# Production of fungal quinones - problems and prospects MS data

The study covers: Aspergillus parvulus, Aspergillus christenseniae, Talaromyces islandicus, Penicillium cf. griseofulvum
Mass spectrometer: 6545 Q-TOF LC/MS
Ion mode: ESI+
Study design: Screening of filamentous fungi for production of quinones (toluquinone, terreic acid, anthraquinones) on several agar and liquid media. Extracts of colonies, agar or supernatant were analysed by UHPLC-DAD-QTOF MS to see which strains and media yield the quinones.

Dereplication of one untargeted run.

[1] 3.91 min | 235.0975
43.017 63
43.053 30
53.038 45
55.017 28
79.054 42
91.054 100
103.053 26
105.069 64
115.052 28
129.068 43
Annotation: The ion is C13H15O4+.
Peak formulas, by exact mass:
- 105.069 C8H9+
- 91.054 C7H7+
- 79.054 C6H7+
- 55.017 C3H3O+
- 53.038 C4H5+
- 43.053 C3H7+
- 43.017 C2H3O+

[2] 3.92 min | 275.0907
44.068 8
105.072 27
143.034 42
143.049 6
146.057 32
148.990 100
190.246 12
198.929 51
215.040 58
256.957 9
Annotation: No annotation.

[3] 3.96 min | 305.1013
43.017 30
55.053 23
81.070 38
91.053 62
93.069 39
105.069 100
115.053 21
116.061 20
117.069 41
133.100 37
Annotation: The ion is C14H18NaO6+. This ion alone may not settle the call.
Peak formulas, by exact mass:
- 133.100 C10H13+
- 117.069 C9H9+
- 116.061 C9H8+•
- 115.053 C9H7+
- 105.069 C8H9+
- 93.069 C7H9+
- 91.053 C7H7+
- 81.070 C6H9+
- 55.053 C4H7+

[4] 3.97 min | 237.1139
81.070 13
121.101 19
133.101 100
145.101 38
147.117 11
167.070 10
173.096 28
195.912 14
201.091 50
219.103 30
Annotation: C13H17O4+; most likely C13H16O4 as [M+H]+. No structure assigned.
Peak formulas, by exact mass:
- 201.091 C13H13O2+ (2 H2O lost)
- 173.096 C12H13O+ (CH2O2 + H2O lost)
- 167.070 C9H11O3+ (C4H6O lost)
- 145.101 C11H13+ (C2H4O4 lost)
- 133.101 C10H13+
- 121.101 C9H13+
- 81.070 C6H9+

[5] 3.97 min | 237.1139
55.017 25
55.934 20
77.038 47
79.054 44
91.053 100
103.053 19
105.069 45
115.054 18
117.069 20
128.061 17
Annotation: C13H17O4+; most likely C13H16O4 as [M+H]+. No structure assigned.
Peak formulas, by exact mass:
- 128.061 C10H8+•
- 117.069 C9H9+
- 115.054 C9H7+
- 105.069 C8H9+
- 103.053 C8H7+
- 91.053 C7H7+
- 79.054 C6H7+
- 77.038 C6H5+
- 55.017 C3H3O+

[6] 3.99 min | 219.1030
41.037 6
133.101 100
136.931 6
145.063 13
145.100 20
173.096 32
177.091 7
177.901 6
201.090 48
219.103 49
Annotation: The ion is C13H15O3+. May be an in-source fragment of 4.
Peak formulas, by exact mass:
- 219.103 C13H15O3+ (precursor)
- 201.090 C13H13O2+ (H2O lost)
- 177.091 C11H13O2+ (C2H2O lost)
- 173.096 C12H13O+ (CH2O2 lost)
- 145.100 C11H13+ (C2H2O3 lost)
- 133.101 C10H13+ (C3H2O3 lost)

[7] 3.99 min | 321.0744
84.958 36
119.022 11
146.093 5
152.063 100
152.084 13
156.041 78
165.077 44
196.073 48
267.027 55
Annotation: Unassigned.

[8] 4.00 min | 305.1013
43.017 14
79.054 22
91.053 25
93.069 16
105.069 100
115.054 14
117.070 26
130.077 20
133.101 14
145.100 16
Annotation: The ion is C14H18NaO6+. This ion alone may not settle the call.
Peak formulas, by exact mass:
- 145.100 C11H13+
- 133.101 C10H13+
- 130.077 C10H10+•
- 117.070 C9H9+
- 115.054 C9H7+
- 105.069 C8H9+
- 93.069 C7H9+
- 91.053 C7H7+
- 79.054 C6H7+
- 43.017 C2H3O+

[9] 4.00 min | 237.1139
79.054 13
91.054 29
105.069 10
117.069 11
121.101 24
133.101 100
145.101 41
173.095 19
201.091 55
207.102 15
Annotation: C13H17O4+; most likely C13H16O4 as [M+H]+. No structure assigned.
Peak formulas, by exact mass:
- 201.091 C13H13O2+ (2 H2O lost)
- 173.095 C12H13O+ (CH2O2 + H2O lost)
- 145.101 C11H13+ (C2H4O4 lost)
- 133.101 C10H13+
- 121.101 C9H13+
- 117.069 C9H9+
- 105.069 C8H9+
- 91.054 C7H7+
- 79.054 C6H7+

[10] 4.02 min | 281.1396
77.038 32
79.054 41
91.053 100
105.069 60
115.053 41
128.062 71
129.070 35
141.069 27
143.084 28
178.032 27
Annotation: C15H21O5+; most likely C15H20O5 as [M+H]+. No structure assigned.
Candidates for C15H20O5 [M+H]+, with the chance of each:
- 0.34 Artemisitene, C=C1C(=O)OC2OC3(C)CCC4C(C)CCC1C24OO3
- 0.66 not listed
Peak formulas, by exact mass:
- 143.084 C11H11+
- 141.069 C11H9+
- 129.070 C10H9+
- 128.062 C10H8+•
- 115.053 C9H7+
- 105.069 C8H9+
- 91.053 C7H7+
- 79.054 C6H7+
- 77.038 C6H5+

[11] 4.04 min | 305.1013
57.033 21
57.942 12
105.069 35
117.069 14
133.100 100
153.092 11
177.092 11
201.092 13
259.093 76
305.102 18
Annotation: The ion is C14H18NaO6+. This ion alone may not settle the call.
Peak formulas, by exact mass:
- 305.102 C14H18NaO6+ (precursor)
- 259.093 C13H16NaO4+ (CH2O2 lost)
- 133.100 C10H13+
- 117.069 C9H9+
- 105.069 C8H9+
- 57.033 C3H5O+

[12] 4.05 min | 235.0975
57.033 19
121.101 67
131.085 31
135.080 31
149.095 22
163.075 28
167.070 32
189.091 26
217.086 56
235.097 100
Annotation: The ion is C13H15O4+.
Peak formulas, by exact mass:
- 235.097 C13H15O4+ (precursor)
- 217.086 C13H13O3+ (H2O lost)
- 189.091 C12H13O2+ (CH2O2 lost)
- 167.070 C9H11O3+ (C4H4O lost)
- 163.075 C10H11O2+ (C3H4O2 lost)
- 149.095 C10H13O+ (C3H2O3 lost)
- 135.080 C9H11O+
- 131.085 C10H11+
- 121.101 C9H13+
- 57.033 C3H5O+

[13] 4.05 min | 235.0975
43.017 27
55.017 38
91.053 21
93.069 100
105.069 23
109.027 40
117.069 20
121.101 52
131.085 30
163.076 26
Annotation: The ion is C13H15O4+.
Peak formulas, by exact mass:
- 131.085 C10H11+
- 121.101 C9H13+
- 117.069 C9H9+
- 109.027 C6H5O2+
- 105.069 C8H9+
- 93.069 C7H9+
- 91.053 C7H7+
- 55.017 C3H3O+
- 43.017 C2H3O+

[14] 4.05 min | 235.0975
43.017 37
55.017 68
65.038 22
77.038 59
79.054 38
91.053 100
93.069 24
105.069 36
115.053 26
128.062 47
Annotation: The ion is C13H15O4+.
Peak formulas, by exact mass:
- 128.062 C10H8+•
- 115.053 C9H7+
- 105.069 C8H9+
- 93.069 C7H9+
- 91.053 C7H7+
- 79.054 C6H7+
- 77.038 C6H5+
- 65.038 C5H5+
- 55.017 C3H3O+
- 43.017 C2H3O+

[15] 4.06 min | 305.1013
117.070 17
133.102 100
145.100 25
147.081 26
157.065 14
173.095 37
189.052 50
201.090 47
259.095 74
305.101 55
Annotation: The ion is C14H18NaO6+. This ion alone may not settle the call.
Peak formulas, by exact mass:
- 305.101 C14H18NaO6+ (precursor)
- 201.090 C13H13O2+
- 189.052 C9H10NaO3+
- 173.095 C12H13O+
- 157.065 C11H9O+
- 147.081 C10H11O+
- 145.100 C11H13+
- 133.102 C10H13+
- 117.070 C9H9+

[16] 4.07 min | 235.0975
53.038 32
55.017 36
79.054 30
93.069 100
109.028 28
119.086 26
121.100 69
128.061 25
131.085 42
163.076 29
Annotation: The ion is C13H15O4+.
Peak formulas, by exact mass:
- 131.085 C10H11+
- 128.061 C10H8+•
- 121.100 C9H13+
- 119.086 C9H11+
- 109.028 C6H5O2+
- 93.069 C7H9+
- 79.054 C6H7+
- 55.017 C3H3O+
- 53.038 C4H5+

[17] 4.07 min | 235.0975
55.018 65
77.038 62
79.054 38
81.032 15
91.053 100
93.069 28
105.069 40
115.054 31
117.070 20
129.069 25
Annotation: The ion is C13H15O4+.
Peak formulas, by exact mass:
- 129.069 C10H9+
- 117.070 C9H9+
- 115.054 C9H7+
- 105.069 C8H9+
- 93.069 C7H9+
- 91.053 C7H7+
- 81.032 C5H5O+
- 79.054 C6H7+
- 77.038 C6H5+
- 55.018 C3H3O+

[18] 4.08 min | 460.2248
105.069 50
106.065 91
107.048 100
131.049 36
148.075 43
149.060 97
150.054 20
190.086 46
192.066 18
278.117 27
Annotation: C27H30N3O4+; most likely C27H29N3O4 as [M+H]+. No structure assigned.
Candidates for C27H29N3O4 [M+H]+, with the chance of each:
- 0.18 NC(CC(=O)NC(CC(=O)NC(CC(=O)O)c1ccccc1)c1ccccc1)c1ccccc1 (in silico)
- 0.82 not listed
Peak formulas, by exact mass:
- 278.117 C18H16NO2+
- 190.086 C11H12NO2+
- 150.054 C8H8NO2+
- 149.060 C9H9O2+
- 148.075 C9H10NO+
- 131.049 C9H7O+
- 107.048 C7H7O+
- 106.065 C7H8N+
- 105.069 C8H9+

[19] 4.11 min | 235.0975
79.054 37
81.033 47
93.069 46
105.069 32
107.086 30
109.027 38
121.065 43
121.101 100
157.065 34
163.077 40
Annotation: The ion is C13H15O4+.
Peak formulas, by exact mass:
- 157.065 C11H9O+ (C2H6O3 lost)
- 121.101 C9H13+
- 121.065 C8H9O+
- 109.027 C6H5O2+
- 105.069 C8H9+
- 93.069 C7H9+
- 81.033 C5H5O+
- 79.054 C6H7+

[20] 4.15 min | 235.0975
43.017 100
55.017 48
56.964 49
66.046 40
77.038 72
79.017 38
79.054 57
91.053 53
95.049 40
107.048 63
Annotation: The ion is C13H15O4+.
Peak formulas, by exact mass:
- 107.048 C7H7O+
- 95.049 C6H7O+
- 91.053 C7H7+
- 79.054 C6H7+
- 79.017 C5H3O+
- 77.038 C6H5+
- 55.017 C3H3O+
- 43.017 C2H3O+

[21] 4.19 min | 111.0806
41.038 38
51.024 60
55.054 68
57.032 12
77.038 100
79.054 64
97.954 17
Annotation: C7H11O+; most likely C7H10O as [M+H]+. No structure assigned.
Candidates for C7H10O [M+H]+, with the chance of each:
- 0.42 hepta-2,4-dienal, CCC=CC=CC=O
- 0.04 5-methylhexa-1,5-dien-1-one, C=C(C)CCC=C=O
- 0.54 not listed
Peak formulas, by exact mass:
- 79.054 C6H7+ (CH4O lost)
- 77.038 C6H5+ (CH6O lost)
- 55.054 C4H7+ (C3H4O lost)
- 41.038 C3H5+ (C4H6O lost)

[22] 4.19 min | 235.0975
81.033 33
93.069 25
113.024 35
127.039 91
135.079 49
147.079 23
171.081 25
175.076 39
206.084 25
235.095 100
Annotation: The ion is C13H15O4+.
Peak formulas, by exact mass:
- 235.095 C13H15O4+ (precursor)
- 171.081 C12H11O+ (CH2O2 + H2O lost)
- 147.079 C10H11O+ (C3H4O3 lost)
- 135.079 C9H11O+
- 127.039 C6H7O3+
- 113.024 C5H5O3+
- 93.069 C7H9+
- 81.033 C5H5O+

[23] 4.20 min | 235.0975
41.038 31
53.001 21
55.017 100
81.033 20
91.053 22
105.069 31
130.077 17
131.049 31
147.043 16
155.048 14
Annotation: The ion is C13H15O4+.
Peak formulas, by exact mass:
- 155.048 C11H7O+ (C2H8O3 lost)
- 147.043 C9H7O2+ (C4H8O2 lost)
- 131.049 C9H7O+
- 130.077 C10H10+•
- 105.069 C8H9+
- 91.053 C7H7+
- 81.033 C5H5O+
- 55.017 C3H3O+
- 53.001 C3HO+
- 41.038 C3H5+

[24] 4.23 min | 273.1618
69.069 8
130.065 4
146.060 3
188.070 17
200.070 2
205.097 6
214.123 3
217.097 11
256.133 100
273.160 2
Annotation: C16H21N2O2+; most likely C16H20N2O2 as [M+H]+. No structure assigned. Likely class: Indoles and derivatives.
Candidates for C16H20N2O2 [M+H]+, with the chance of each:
- 0.20 CC(C)=CCc1cccc2[nH]cc(CC(N)C(=O)O)c12
- 0.12 R-n-dmat, C=CC(C)(C)n1cc(CC(N)C(=O)O)c2ccccc21
- 0.04 2-amino-3-[1-(3-methylbut-2-enyl)indol-3-yl]propanoic acid, CC(C)=CCn1cc(CC(N)C(=O)O)c2ccccc21
- 0.04 7-(3-methylbut-2-enyl)-tryptophan, CC(C)=CCc1cccc2c(CC(N)C(=O)O)c[nH]c12
- 0.04 CC(C)=CCc1ccc2c(CC(N)C(=O)O)c[nH]c2c1
- 0.56 not listed
Peak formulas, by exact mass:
- 273.160 C16H21N2O2+ (precursor)
- 256.133 C16H18NO2+ (NH3 lost)
- 217.097 C12H13N2O2+ (C4H8 lost)
- 205.097 C11H13N2O2+ (C5H8 lost)
- 188.070 C11H10NO2+ (C5H11N lost)
- 130.065 C9H8N+
- 69.069 C5H9+

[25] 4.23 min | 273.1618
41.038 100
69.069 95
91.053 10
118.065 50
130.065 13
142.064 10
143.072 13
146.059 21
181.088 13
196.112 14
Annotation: The ion is C16H21N2O2+.
Candidates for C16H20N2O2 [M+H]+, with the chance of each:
- 0.04 2-amino-3-[1-(3-methylbut-2-enyl)indol-3-yl]propanoic acid, CC(C)=CCn1cc(CC(N)C(=O)O)c2ccccc21
- 0.04 R-n-dmat, C=CC(C)(C)n1cc(CC(N)C(=O)O)c2ccccc21
- 0.04 CC(C)=CCc1cccc2[nH]cc(CC(N)C(=O)O)c12
- 0.88 not listed
Peak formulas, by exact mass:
- 196.112 C14H14N+ (C2H7NO2 lost)
- 181.088 C13H11N+•
- 146.059 C9H8NO+
- 143.072 C10H9N+•
- 142.064 C10H8N+
- 130.065 C9H8N+
- 118.065 C8H8N+
- 91.053 C7H7+
- 69.069 C5H9+
- 41.038 C3H5+

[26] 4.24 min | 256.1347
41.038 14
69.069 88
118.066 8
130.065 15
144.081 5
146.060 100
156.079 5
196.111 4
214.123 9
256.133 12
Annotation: The ion is C16H18NO2+.
Peak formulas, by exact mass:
- 256.133 C16H18NO2+ (precursor)
- 196.111 C14H14N+ (C2H4O2 lost)
- 146.060 C9H8NO+
- 144.081 C10H10N+
- 130.065 C9H8N+
- 118.066 C8H8N+
- 69.069 C5H9+
- 41.038 C3H5+

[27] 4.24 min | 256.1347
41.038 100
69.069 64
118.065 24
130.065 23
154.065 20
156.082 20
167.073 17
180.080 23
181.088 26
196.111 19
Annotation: The ion is C16H18NO2+.
Peak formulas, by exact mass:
- 196.111 C14H14N+ (C2H4O2 lost)
- 181.088 C13H11N+•
- 180.080 C13H10N+ (C3H8O2 lost)
- 167.073 C12H9N+•
- 154.065 C11H8N+
- 130.065 C9H8N+
- 118.065 C8H8N+
- 69.069 C5H9+
- 41.038 C3H5+

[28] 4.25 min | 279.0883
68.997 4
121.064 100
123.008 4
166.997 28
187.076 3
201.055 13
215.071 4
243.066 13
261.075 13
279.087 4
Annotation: C14H15O6+; most likely C14H14O6 as [M+H]+. No structure assigned.
Candidates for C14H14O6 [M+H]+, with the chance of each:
- 0.12 CC=CC=CC=CC(O)=C1C(=O)OC(CC(=O)O)C1=O (in silico)
- 0.88 not listed
Peak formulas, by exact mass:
- 279.087 C14H15O6+ (precursor)
- 261.075 C14H13O5+ (H2O lost)
- 243.066 C14H11O4+ (2 H2O lost)
- 201.055 C12H9O3+ (C2H6O3 lost)
- 121.064 C8H9O+

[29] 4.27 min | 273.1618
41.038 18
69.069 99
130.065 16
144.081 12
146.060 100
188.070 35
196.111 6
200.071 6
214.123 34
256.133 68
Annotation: C16H21N2O2+; most likely C16H20N2O2 as [M+H]+. No structure assigned. Likely class: Indoles and derivatives.
Candidates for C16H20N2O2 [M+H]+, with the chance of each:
- 0.05 2-amino-3-[1-(3-methylbut-2-enyl)indol-3-yl]propanoic acid, CC(C)=CCn1cc(CC(N)C(=O)O)c2ccccc21
- 0.04 CC(C)=CCc1cccc2[nH]cc(CC(N)C(=O)O)c12
- 0.03 7-(3-methylbut-2-enyl)-tryptophan, CC(C)=CCc1cccc2c(CC(N)C(=O)O)c[nH]c12
- 0.03 R-n-dmat, C=CC(C)(C)n1cc(CC(N)C(=O)O)c2ccccc21
- 0.85 not listed
Peak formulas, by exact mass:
- 256.133 C16H18NO2+ (NH3 lost)
- 200.071 C12H10NO2+ (C4H11N lost)
- 196.111 C14H14N+ (C2H7NO2 lost)
- 188.070 C11H10NO2+ (C5H11N lost)
- 146.060 C9H8NO+
- 130.065 C9H8N+
- 69.069 C5H9+
- 41.038 C3H5+

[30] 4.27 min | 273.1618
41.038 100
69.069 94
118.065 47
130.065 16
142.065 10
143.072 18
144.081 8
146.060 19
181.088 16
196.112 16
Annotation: The ion is C16H21N2O2+.
Candidates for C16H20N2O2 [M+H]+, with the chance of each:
- 0.04 2-amino-3-[1-(3-methylbut-2-enyl)indol-3-yl]propanoic acid, CC(C)=CCn1cc(CC(N)C(=O)O)c2ccccc21
- 0.04 R-n-dmat, C=CC(C)(C)n1cc(CC(N)C(=O)O)c2ccccc21
- 0.04 CC(C)=CCc1cccc2[nH]cc(CC(N)C(=O)O)c12
- 0.88 not listed
Peak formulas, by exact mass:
- 196.112 C14H14N+ (C2H7NO2 lost)
- 181.088 C13H11N+•
- 146.060 C9H8NO+
- 144.081 C10H10N+
- 143.072 C10H9N+•
- 142.065 C10H8N+
- 130.065 C9H8N+
- 118.065 C8H8N+
- 69.069 C5H9+
- 41.038 C3H5+

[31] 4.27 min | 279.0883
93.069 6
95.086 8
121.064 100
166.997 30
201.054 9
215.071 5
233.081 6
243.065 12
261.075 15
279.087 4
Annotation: C14H15O6+; most likely C14H14O6 as [M+H]+. No structure assigned.
Candidates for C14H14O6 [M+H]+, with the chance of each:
- 0.12 CC=CC=CC=CC(O)=C1C(=O)OC(CC(=O)O)C1=O (in silico)
- 0.88 not listed
Peak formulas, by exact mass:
- 279.087 C14H15O6+ (precursor)
- 261.075 C14H13O5+ (H2O lost)
- 243.065 C14H11O4+ (2 H2O lost)
- 233.081 C13H13O4+ (CH2O2 lost)
- 201.054 C12H9O3+ (C2H6O3 lost)
- 121.064 C8H9O+
- 95.086 C7H11+
- 93.069 C7H9+

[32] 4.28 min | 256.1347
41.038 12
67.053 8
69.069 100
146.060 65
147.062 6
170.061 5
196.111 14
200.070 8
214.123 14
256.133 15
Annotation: The ion is C16H18NO2+.
Peak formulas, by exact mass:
- 256.133 C16H18NO2+ (precursor)
- 214.123 C14H16NO+ (C2H2O lost)
- 200.070 C12H10NO2+ (C4H8 lost)
- 196.111 C14H14N+ (C2H4O2 lost)
- 146.060 C9H8NO+
- 69.069 C5H9+
- 67.053 C5H7+
- 41.038 C3H5+

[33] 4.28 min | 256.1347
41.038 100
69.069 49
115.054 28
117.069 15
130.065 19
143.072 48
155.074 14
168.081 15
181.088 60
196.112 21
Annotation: The ion is C16H18NO2+.
Peak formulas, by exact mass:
- 196.112 C14H14N+ (C2H4O2 lost)
- 181.088 C13H11N+•
- 168.081 C12H10N+ (C4H8O2 lost)
- 143.072 C10H9N+•
- 130.065 C9H8N+
- 117.069 C9H9+
- 115.054 C9H7+
- 69.069 C5H9+
- 41.038 C3H5+

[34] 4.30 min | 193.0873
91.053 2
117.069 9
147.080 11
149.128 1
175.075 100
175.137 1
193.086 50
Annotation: C11H13O3+; most likely C11H12O3 as [M+H]+. No structure assigned.
Candidates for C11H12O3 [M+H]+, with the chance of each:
- 0.13 5-Methylmellein, Cc1ccc(O)c2c1CC(C)OC2=O
- 0.13 8-methoxy-3-methyl-3,4-dihydro-1H-2-benzopyran-1-one, COc1cccc2c1C(=O)OC(C)C2
- 0.05 8-hydroxy-3,7-dimethyl-3,4-dihydroisochromen-1-one, Cc1ccc2c(c1O)C(=O)OC(C)C2
- 0.05 8-hydroxy-3,6-dimethyl-3,4-dihydroisochromen-1-one, Cc1cc(O)c2c(c1)CC(C)OC2=O
- 0.64 not listed
Peak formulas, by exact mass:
- 193.086 C11H13O3+ (precursor)
- 175.075 C11H11O2+ (H2O lost)
- 147.080 C10H11O+ (CH2O2 lost)
- 117.069 C9H9+ (C2H4O3 lost)

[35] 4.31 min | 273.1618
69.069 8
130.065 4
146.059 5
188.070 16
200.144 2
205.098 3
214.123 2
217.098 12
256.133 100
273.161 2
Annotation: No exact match. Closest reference: Tryptophan butyl ester, CCCCOC(=O)C(N)Cc1c[nH]c2ccccc12 ([M+H]+ 261.1598), shifted by +12.0000 (+C). 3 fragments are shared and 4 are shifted. Likely C16H20N2O2, observed as [M+H]+. The link is tentative.
Peak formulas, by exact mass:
- 273.161 C16H21N2O2+ (precursor)
- 256.133 C16H18NO2+ (NH3 lost)
- 214.123 C14H16NO+ (C2H5NO lost)
- 188.070 C11H10NO2+ (C5H11N lost)
- 146.059 C9H8NO+
- 130.065 C9H8N+
- 69.069 C5H9+

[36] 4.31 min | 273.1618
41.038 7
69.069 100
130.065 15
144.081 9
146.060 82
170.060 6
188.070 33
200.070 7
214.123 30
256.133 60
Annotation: C16H21N2O2+; most likely C16H20N2O2 as [M+H]+. No structure assigned. Likely class: Indoles and derivatives.
Candidates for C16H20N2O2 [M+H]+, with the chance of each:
- 0.05 2-amino-3-[1-(3-methylbut-2-enyl)indol-3-yl]propanoic acid, CC(C)=CCn1cc(CC(N)C(=O)O)c2ccccc21
- 0.04 CC(C)=CCc1cccc2[nH]cc(CC(N)C(=O)O)c12
- 0.03 7-(3-methylbut-2-enyl)-tryptophan, CC(C)=CCc1cccc2c(CC(N)C(=O)O)c[nH]c12
- 0.03 R-n-dmat, C=CC(C)(C)n1cc(CC(N)C(=O)O)c2ccccc21
- 0.85 not listed
Peak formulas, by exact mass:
- 256.133 C16H18NO2+ (NH3 lost)
- 200.070 C12H10NO2+ (C4H11N lost)
- 188.070 C11H10NO2+ (C5H11N lost)
- 170.060 C11H8NO+
- 146.060 C9H8NO+
- 144.081 C10H10N+
- 130.065 C9H8N+
- 69.069 C5H9+
- 41.038 C3H5+

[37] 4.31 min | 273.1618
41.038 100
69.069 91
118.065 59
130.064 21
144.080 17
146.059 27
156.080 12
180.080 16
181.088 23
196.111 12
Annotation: The ion is C16H21N2O2+.
Candidates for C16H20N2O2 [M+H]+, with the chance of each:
- 0.04 2-amino-3-[1-(3-methylbut-2-enyl)indol-3-yl]propanoic acid, CC(C)=CCn1cc(CC(N)C(=O)O)c2ccccc21
- 0.04 R-n-dmat, C=CC(C)(C)n1cc(CC(N)C(=O)O)c2ccccc21
- 0.04 CC(C)=CCc1cccc2[nH]cc(CC(N)C(=O)O)c12
- 0.88 not listed
Peak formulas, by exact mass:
- 196.111 C14H14N+ (C2H7NO2 lost)
- 181.088 C13H11N+•
- 180.080 C13H10N+ (C3H11NO2 lost)
- 156.080 C11H10N+
- 146.059 C9H8NO+
- 144.080 C10H10N+
- 130.064 C9H8N+
- 118.065 C8H8N+
- 69.069 C5H9+
- 41.038 C3H5+

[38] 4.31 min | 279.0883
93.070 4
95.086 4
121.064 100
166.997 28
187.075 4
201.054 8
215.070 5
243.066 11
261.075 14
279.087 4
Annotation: C14H15O6+; most likely C14H14O6 as [M+H]+. No structure assigned.
Candidates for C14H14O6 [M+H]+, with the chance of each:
- 0.12 CC=CC=CC=CC(O)=C1C(=O)OC(CC(=O)O)C1=O (in silico)
- 0.88 not listed
Peak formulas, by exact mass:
- 279.087 C14H15O6+ (precursor)
- 261.075 C14H13O5+ (H2O lost)
- 243.066 C14H11O4+ (2 H2O lost)
- 215.070 C13H11O3+ (CH2O2 + H2O lost)
- 201.054 C12H9O3+ (C2H6O3 lost)
- 121.064 C8H9O+
